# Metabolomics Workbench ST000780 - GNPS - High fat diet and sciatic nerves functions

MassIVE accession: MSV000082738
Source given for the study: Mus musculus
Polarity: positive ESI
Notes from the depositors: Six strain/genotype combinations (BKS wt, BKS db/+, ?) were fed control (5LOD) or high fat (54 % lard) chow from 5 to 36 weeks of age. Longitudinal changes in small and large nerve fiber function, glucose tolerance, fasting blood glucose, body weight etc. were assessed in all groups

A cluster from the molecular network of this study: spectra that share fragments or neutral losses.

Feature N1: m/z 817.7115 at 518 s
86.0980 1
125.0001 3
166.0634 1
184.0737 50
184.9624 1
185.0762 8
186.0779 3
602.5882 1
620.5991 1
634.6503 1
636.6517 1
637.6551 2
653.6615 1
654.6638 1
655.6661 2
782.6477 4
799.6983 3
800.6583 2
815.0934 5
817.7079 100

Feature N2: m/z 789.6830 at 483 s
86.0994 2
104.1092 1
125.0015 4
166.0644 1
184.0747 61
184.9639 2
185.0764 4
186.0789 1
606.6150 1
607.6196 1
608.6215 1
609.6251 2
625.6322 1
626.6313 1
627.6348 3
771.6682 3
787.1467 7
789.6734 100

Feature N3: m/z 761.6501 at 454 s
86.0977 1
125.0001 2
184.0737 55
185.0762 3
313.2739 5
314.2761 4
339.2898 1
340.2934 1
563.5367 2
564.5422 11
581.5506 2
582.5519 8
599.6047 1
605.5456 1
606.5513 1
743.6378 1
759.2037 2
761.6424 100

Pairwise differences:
N2 to N1: +28.0285, +C2H4
N3 to N2: +28.0328, +C2H4

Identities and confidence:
N2: Lipid: SM 40:0;O2 (C45H93N2O6P, [M+H]+).
N1: Fragments: 184.0737 C5H15NO4P+, 125.0001 C2H6O4P+. [M+H]+ of SM 42:0;O2, C47H97N2O6P (rule-based lipid annotation).
N3: Peaks explained: 313.2739 C19H37O3+, 184.0737 C5H15NO4P+. Fragments are those of a sphingomyelin. Mass fits SM 38:0;O2, C43H89N2O6P, as [M+H]+.
